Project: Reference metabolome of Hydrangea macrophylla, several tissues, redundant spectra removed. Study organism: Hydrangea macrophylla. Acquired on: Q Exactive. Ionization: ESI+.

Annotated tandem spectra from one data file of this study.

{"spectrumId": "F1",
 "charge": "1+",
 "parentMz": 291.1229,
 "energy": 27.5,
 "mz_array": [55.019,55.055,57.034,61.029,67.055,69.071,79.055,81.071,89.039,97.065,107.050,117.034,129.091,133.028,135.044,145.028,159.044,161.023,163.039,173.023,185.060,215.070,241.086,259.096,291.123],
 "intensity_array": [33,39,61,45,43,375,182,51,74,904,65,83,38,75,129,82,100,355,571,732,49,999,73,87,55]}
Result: Ion formula C16H19O5+; adduct and structure open.
Fragment ions: 57.034 C3H5O+; 61.029 C2H5O2+; 67.055 C5H7+; 69.071 C5H9+; 79.055 C6H7+; 81.071 C6H9+; 89.039 C7H5+; 97.065 C6H9O+; 107.050 C7H7O+; 117.034 C8H5O+; 133.028 C8H5O2+; 135.044 C8H7O2+; 145.028 C9H5O2+; 159.044 C10H7O2+; 161.023 C9H5O3+; 163.039 C9H7O3+; 185.060 C12H9O2+; 215.070 C13H11O3+ loss of C3H8O2; 241.086 C15H13O3+ loss of CH6O2; 259.096 C15H15O4+ loss of CH4O; 291.123 C16H19O5+ (precursor)

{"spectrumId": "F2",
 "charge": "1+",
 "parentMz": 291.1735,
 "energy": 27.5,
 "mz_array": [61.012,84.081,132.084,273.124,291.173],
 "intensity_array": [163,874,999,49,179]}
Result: Likely formula C13H26N2O3S ([M+H]+, ion C13H27N2O3S+). Class: Carboxylic acids and derivatives.
Fragment ions: 61.012 C2H5S+; 84.081 C5H10N+; 132.084 C6H14NS+; 291.173 C13H27N2O3S+ (precursor)

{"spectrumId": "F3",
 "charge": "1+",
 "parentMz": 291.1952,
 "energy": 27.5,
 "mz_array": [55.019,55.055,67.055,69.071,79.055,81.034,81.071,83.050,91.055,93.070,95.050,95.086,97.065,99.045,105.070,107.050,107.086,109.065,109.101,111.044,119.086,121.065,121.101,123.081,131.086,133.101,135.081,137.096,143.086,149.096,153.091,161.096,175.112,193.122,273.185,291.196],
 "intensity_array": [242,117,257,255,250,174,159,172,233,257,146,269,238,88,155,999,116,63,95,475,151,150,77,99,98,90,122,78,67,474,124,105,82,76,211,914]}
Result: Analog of FA 18:4; mass difference +13.9793, +O -H2. That gives C18H26O3 ([M+H]+). Suggests CH2 oxidized to a carbonyl. Treat the relationship as a lead only.
Fragment ions: 55.055 C4H7+; 67.055 C5H7+; 69.071 C5H9+; 79.055 C6H7+; 81.034 C5H5O+; 81.071 C6H9+; 83.050 C5H7O+; 91.055 C7H7+; 93.070 C7H9+; 95.050 C6H7O+; 95.086 C7H11+; 97.065 C6H9O+; 105.070 C8H9+; 107.050 C7H7O+; 107.086 C8H11+; 109.065 C7H9O+; 109.101 C8H13+; 111.044 C6H7O2+; 119.086 C9H11+; 121.065 C8H9O+; 121.101 C9H13+; 123.081 C8H11O+; 131.086 C10H11+; 133.101 C10H13+; 135.081 C9H11O+; 137.096 C9H13O+; 143.086 C11H11+; 149.096 C10H13O+; 161.096 C11H13O+; 175.112 C12H15O+; 273.185 C18H25O2+ loss of H2O; 291.196 C18H27O3+ (precursor)

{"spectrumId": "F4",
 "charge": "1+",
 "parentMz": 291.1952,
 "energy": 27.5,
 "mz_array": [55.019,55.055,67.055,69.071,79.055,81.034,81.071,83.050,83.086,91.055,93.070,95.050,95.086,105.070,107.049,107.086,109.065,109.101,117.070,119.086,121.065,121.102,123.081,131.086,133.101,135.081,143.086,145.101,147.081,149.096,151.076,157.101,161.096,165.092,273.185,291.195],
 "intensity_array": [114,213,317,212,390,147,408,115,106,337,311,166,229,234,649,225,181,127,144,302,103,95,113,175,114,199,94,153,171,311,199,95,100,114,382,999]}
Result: Level 3: related to FA 18:4, with +O -H2 (+13.9793 Da). Likely C18H26O3, observed as [M+H]+. Reads as CH2 oxidized to a carbonyl. The scaffold is a hypothesis.
Fragment ions: 55.055 C4H7+; 67.055 C5H7+; 69.071 C5H9+; 79.055 C6H7+; 81.034 C5H5O+; 81.071 C6H9+; 83.050 C5H7O+; 83.086 C6H11+; 91.055 C7H7+; 93.070 C7H9+; 95.050 C6H7O+; 95.086 C7H11+; 105.070 C8H9+; 107.049 C7H7O+; 107.086 C8H11+; 109.065 C7H9O+; 109.101 C8H13+; 117.070 C9H9+; 119.086 C9H11+; 121.065 C8H9O+; 121.102 C9H13+; 123.081 C8H11O+; 131.086 C10H11+; 133.101 C10H13+; 135.081 C9H11O+; 143.086 C11H11+; 145.101 C11H13+; 147.081 C10H11O+; 149.096 C10H13O+; 157.101 C12H13+; 161.096 C11H13O+; 165.092 C10H13O2+; 273.185 C18H25O2+ loss of H2O; 291.195 C18H27O3+ (precursor)

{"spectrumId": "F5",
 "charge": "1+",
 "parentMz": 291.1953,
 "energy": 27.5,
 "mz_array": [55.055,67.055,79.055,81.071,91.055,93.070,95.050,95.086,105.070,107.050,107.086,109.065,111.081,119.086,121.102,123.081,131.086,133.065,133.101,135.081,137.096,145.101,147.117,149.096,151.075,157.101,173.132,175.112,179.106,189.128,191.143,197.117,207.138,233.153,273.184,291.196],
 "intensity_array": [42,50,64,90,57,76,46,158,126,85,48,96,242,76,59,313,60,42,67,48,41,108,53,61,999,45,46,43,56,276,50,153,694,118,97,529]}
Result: Ion formula C18H27O3+; adduct and structure open.
Fragment ions: 55.055 C4H7+; 67.055 C5H7+; 79.055 C6H7+; 81.071 C6H9+; 91.055 C7H7+; 93.070 C7H9+; 95.050 C6H7O+; 95.086 C7H11+; 105.070 C8H9+; 107.050 C7H7O+; 107.086 C8H11+; 109.065 C7H9O+; 111.081 C7H11O+; 119.086 C9H11+; 121.102 C9H13+; 123.081 C8H11O+; 131.086 C10H11+; 133.065 C9H9O+; 133.101 C10H13+; 135.081 C9H11O+; 137.096 C9H13O+; 145.101 C11H13+; 147.117 C11H15+; 149.096 C10H13O+; 151.075 C9H11O2+; 157.101 C12H13+; 173.132 C13H17+; 175.112 C12H15O+; 179.106 C11H15O2+; 189.128 C13H17O+; 191.143 C13H19O+; 197.117 C11H17O3+ loss of C7H10; 207.138 C13H19O2+ loss of C5H8O; 233.153 C15H21O2+ loss of C3H6O; 291.196 C18H27O3+ (precursor)

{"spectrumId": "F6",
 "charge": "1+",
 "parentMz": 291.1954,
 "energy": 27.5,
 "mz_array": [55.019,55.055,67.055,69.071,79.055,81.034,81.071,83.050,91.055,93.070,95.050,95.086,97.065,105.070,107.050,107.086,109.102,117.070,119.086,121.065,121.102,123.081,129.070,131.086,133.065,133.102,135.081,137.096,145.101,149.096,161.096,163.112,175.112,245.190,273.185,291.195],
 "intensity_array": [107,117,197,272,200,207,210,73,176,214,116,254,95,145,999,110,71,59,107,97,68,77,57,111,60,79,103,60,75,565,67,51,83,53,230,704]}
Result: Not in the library, but it fragments like FA 18:4;O offset by -2.0157 = -H2. So [M+H]+ of C18H26O3. Probably two fewer hydrogens (one more ring or double bond); the site is not known. Treat the relationship as a lead only.
Fragment ions: 55.019 C3H3O+; 55.055 C4H7+; 67.055 C5H7+; 69.071 C5H9+; 79.055 C6H7+; 81.034 C5H5O+; 81.071 C6H9+; 83.050 C5H7O+; 91.055 C7H7+; 93.070 C7H9+; 95.050 C6H7O+; 95.086 C7H11+; 97.065 C6H9O+; 105.070 C8H9+; 107.050 C7H7O+; 107.086 C8H11+; 109.102 C8H13+; 117.070 C9H9+; 119.086 C9H11+; 121.065 C8H9O+; 121.102 C9H13+; 123.081 C8H11O+; 129.070 C10H9+; 131.086 C10H11+; 133.065 C9H9O+; 133.102 C10H13+; 135.081 C9H11O+; 137.096 C9H13O+; 145.101 C11H13+; 149.096 C10H13O+; 161.096 C11H13O+; 163.112 C11H15O+; 175.112 C12H15O+; 273.185 C18H25O2+ loss of H2O; 291.195 C18H27O3+ (precursor)

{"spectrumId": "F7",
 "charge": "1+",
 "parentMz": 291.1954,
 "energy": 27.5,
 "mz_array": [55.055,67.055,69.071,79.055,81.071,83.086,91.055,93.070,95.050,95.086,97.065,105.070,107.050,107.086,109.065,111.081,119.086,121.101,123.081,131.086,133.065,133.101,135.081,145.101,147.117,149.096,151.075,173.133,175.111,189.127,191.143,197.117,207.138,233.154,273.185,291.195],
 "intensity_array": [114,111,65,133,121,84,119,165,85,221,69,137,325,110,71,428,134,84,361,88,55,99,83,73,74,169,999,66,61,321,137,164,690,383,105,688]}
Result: Ion formula C18H27O3+; adduct and structure open.
Fragment ions: 55.055 C4H7+; 67.055 C5H7+; 69.071 C5H9+; 79.055 C6H7+; 81.071 C6H9+; 83.086 C6H11+; 91.055 C7H7+; 93.070 C7H9+; 95.050 C6H7O+; 95.086 C7H11+; 97.065 C6H9O+; 105.070 C8H9+; 107.050 C7H7O+; 107.086 C8H11+; 109.065 C7H9O+; 111.081 C7H11O+; 119.086 C9H11+; 121.101 C9H13+; 123.081 C8H11O+; 131.086 C10H11+; 133.065 C9H9O+; 133.101 C10H13+; 135.081 C9H11O+; 145.101 C11H13+; 147.117 C11H15+; 149.096 C10H13O+; 151.075 C9H11O2+; 173.133 C13H17+; 175.111 C12H15O+; 189.127 C13H17O+; 191.143 C13H19O+; 197.117 C11H17O3+ loss of C7H10; 207.138 C13H19O2+ loss of C5H8O; 233.154 C15H21O2+ loss of C3H6O; 273.185 C18H25O2+ loss of H2O; 291.195 C18H27O3+ (precursor)

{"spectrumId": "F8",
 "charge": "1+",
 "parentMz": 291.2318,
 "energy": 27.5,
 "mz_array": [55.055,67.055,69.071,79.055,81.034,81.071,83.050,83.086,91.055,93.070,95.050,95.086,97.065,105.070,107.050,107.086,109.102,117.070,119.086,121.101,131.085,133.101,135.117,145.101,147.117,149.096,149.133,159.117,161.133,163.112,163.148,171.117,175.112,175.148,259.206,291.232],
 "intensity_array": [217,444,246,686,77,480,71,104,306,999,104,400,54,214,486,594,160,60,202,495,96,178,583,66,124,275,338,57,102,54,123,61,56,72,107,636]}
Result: Ion formula C19H31O2+; adduct and structure open. Class: Fatty Acyls.
Fragment ions: 55.055 C4H7+; 67.055 C5H7+; 69.071 C5H9+; 79.055 C6H7+; 81.034 C5H5O+; 81.071 C6H9+; 83.050 C5H7O+; 83.086 C6H11+; 91.055 C7H7+; 93.070 C7H9+; 95.050 C6H7O+; 95.086 C7H11+; 97.065 C6H9O+; 105.070 C8H9+; 107.050 C7H7O+; 107.086 C8H11+; 109.102 C8H13+; 117.070 C9H9+; 119.086 C9H11+; 121.101 C9H13+; 131.085 C10H11+; 133.101 C10H13+; 135.117 C10H15+; 145.101 C11H13+; 147.117 C11H15+; 149.096 C10H13O+; 149.133 C11H17+; 159.117 C12H15+; 161.133 C12H17+; 163.112 C11H15O+; 163.148 C12H19+; 175.112 C12H15O+; 175.148 C13H19+; 259.206 C18H27O+ loss of CH4O; 291.232 C19H31O2+ (precursor)

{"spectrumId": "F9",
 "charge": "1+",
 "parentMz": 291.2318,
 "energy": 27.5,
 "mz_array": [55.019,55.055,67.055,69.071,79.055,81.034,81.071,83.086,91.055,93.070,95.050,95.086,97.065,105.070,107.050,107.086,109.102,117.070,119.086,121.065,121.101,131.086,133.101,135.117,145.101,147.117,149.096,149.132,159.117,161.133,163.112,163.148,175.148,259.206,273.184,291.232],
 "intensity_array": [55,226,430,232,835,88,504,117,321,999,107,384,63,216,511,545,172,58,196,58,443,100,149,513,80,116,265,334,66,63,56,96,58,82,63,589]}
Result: Ion formula C19H31O2+; adduct and structure open. Class: Fatty Acyls.
Fragment ions: 55.019 C3H3O+; 55.055 C4H7+; 67.055 C5H7+; 69.071 C5H9+; 79.055 C6H7+; 81.034 C5H5O+; 81.071 C6H9+; 83.086 C6H11+; 91.055 C7H7+; 93.070 C7H9+; 95.050 C6H7O+; 95.086 C7H11+; 97.065 C6H9O+; 105.070 C8H9+; 107.050 C7H7O+; 107.086 C8H11+; 109.102 C8H13+; 117.070 C9H9+; 119.086 C9H11+; 121.065 C8H9O+; 121.101 C9H13+; 131.086 C10H11+; 133.101 C10H13+; 135.117 C10H15+; 145.101 C11H13+; 147.117 C11H15+; 149.096 C10H13O+; 149.132 C11H17+; 159.117 C12H15+; 161.133 C12H17+; 163.112 C11H15O+; 163.148 C12H19+; 175.148 C13H19+; 259.206 C18H27O+ loss of CH4O; 291.232 C19H31O2+ (precursor)

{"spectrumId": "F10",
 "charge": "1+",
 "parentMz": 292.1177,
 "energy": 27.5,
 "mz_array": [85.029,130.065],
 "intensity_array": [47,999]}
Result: Ion formula C15H18NO5+; adduct and structure open.
Ranked candidates for C15H18NO5 [M]+: 2-(hydroxymethyl)-6-isoquinolin-2-ium-2-yloxane-3,4,5-triol, OCC1OC([n+]2ccc3ccccc3c2)C(O)C(O)C1O 21%; OCC1OC([n+]2cccc3ccccc32)C(O)C(O)C1O (in silico) 3%; other 76%
Fragment ions: 85.029 C4H5O2+; 130.065 C9H8N+

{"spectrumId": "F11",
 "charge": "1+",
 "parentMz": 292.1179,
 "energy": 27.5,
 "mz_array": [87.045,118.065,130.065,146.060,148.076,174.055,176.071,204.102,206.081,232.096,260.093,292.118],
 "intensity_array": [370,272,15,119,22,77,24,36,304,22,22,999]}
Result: Best ion formula, uncertain: C15H18NO5+.
Fragment ions: 87.045 C4H7O2+; 118.065 C8H8N+; 130.065 C9H8N+; 146.060 C9H8NO+; 148.076 C9H10NO+; 174.055 C10H8NO2+; 176.071 C10H10NO2+; 204.102 C12H14NO2+ loss of C3H4O3; 206.081 C11H12NO3+ loss of C4H6O2; 260.093 C14H14NO4+ loss of CH4O; 292.118 C15H18NO5+ (precursor)

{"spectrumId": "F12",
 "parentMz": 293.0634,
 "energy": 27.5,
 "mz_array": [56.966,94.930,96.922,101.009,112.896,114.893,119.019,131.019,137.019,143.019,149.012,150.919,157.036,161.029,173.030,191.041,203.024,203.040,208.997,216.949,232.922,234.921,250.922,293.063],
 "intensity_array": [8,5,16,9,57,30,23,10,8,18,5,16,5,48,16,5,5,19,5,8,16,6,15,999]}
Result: Unassigned.

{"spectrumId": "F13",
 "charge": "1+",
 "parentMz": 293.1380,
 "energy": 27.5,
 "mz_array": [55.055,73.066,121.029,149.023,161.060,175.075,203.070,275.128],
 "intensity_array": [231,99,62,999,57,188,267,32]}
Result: Ion formula C16H21O5+; adduct and structure open. Class: Benzene and substituted derivatives.
Fragment ions: 55.055 C4H7+; 73.066 C4H9O+; 121.029 C7H5O2+; 149.023 C8H5O3+; 161.060 C10H9O2+; 175.075 C11H11O2+; 203.070 C12H11O3+ loss of C4H10O2

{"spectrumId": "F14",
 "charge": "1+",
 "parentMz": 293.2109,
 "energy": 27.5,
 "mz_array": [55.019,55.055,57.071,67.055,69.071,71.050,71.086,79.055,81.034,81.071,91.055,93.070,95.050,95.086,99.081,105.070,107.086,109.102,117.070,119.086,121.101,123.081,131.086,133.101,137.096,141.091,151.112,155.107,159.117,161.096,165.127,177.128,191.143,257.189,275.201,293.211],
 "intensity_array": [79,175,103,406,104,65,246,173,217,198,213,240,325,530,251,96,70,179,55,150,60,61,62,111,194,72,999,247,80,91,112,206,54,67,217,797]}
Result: Ion formula C18H29O3+; adduct and structure open.
Fragment ions: 55.019 C3H3O+; 55.055 C4H7+; 57.071 C4H9+; 67.055 C5H7+; 69.071 C5H9+; 71.050 C4H7O+; 71.086 C5H11+; 79.055 C6H7+; 81.034 C5H5O+; 81.071 C6H9+; 91.055 C7H7+; 93.070 C7H9+; 95.050 C6H7O+; 95.086 C7H11+; 99.081 C6H11O+; 105.070 C8H9+; 107.086 C8H11+; 109.102 C8H13+; 117.070 C9H9+; 119.086 C9H11+; 121.101 C9H13+; 123.081 C8H11O+; 131.086 C10H11+; 133.101 C10H13+; 137.096 C9H13O+; 141.091 C8H13O2+; 151.112 C10H15O+; 155.107 C9H15O2+; 159.117 C12H15+; 161.096 C11H13O+; 165.127 C11H17O+; 177.128 C12H17O+; 191.143 C13H19O+; 275.201 C18H27O2+ loss of H2O; 293.211 C18H29O3+ (precursor)

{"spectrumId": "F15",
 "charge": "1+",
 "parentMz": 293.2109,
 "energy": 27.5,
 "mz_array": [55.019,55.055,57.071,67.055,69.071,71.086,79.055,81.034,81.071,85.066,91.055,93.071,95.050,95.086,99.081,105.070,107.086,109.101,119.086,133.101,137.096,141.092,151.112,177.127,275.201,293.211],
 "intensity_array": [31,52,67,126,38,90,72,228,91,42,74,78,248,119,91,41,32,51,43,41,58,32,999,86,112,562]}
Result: Level 3: related to FA 18:3;O, with -H2 (-2.0157 Da). Likely C18H28O3, observed as [M+H]+. Treat the relationship as a lead only.
Fragment ions: 55.055 C4H7+; 57.071 C4H9+; 67.055 C5H7+; 69.071 C5H9+; 71.086 C5H11+; 79.055 C6H7+; 81.034 C5H5O+; 81.071 C6H9+; 91.055 C7H7+; 93.071 C7H9+; 95.050 C6H7O+; 95.086 C7H11+; 99.081 C6H11O+; 105.070 C8H9+; 107.086 C8H11+; 109.101 C8H13+; 119.086 C9H11+; 133.101 C10H13+; 151.112 C10H15O+; 177.127 C12H17O+; 275.201 C18H27O2+ loss of H2O; 293.211 C18H29O3+ (precursor)

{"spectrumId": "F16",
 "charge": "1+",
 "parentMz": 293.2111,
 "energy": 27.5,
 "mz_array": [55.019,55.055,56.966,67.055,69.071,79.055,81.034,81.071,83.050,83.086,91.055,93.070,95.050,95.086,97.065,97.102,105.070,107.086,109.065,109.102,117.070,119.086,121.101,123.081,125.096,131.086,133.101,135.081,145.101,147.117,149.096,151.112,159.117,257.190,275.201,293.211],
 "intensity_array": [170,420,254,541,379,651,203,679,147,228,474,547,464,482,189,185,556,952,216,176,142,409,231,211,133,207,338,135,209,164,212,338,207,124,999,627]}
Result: Ion formula C18H29O3+; adduct and structure open. Class: Fatty Acyls.
Fragment ions: 55.019 C3H3O+; 55.055 C4H7+; 67.055 C5H7+; 69.071 C5H9+; 79.055 C6H7+; 81.034 C5H5O+; 81.071 C6H9+; 83.050 C5H7O+; 83.086 C6H11+; 91.055 C7H7+; 93.070 C7H9+; 95.050 C6H7O+; 95.086 C7H11+; 97.065 C6H9O+; 97.102 C7H13+; 105.070 C8H9+; 107.086 C8H11+; 109.065 C7H9O+; 109.102 C8H13+; 117.070 C9H9+; 119.086 C9H11+; 121.101 C9H13+; 123.081 C8H11O+; 125.096 C8H13O+; 131.086 C10H11+; 133.101 C10H13+; 135.081 C9H11O+; 145.101 C11H13+; 147.117 C11H15+; 149.096 C10H13O+; 151.112 C10H15O+; 159.117 C12H15+; 257.190 C18H25O+ loss of 2 H2O; 275.201 C18H27O2+ loss of H2O; 293.211 C18H29O3+ (precursor)

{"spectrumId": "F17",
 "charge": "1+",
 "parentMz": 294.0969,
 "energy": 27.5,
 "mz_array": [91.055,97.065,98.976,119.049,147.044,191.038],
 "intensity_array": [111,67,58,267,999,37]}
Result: Ion formula C14H16NO6+; adduct and structure open. Class: Cinnamic acids and derivatives.
Fragment ions: 91.055 C7H7+; 97.065 C6H9O+; 119.049 C8H7O+; 147.044 C9H7O2+

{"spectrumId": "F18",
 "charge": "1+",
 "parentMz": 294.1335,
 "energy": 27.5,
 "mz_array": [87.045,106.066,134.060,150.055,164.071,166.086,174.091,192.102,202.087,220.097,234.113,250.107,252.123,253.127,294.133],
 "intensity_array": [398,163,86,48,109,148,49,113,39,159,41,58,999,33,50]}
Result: Ion formula C15H20NO5+; adduct and structure open.
Fragment ions: 87.045 C4H7O2+; 106.066 C7H8N+; 134.060 C8H8NO+; 150.055 C8H8NO2+; 164.071 C9H10NO2+; 166.086 C9H12NO2+; 174.091 C11H12NO+; 192.102 C11H14NO2+; 220.097 C12H14NO3+ loss of C3H6O2; 234.113 C13H16NO3+ loss of C2H4O2; 250.107 C13H16NO4+ loss of C2H4O; 252.123 C13H18NO4+ loss of C2H2O; 294.133 C15H20NO5+ (precursor)
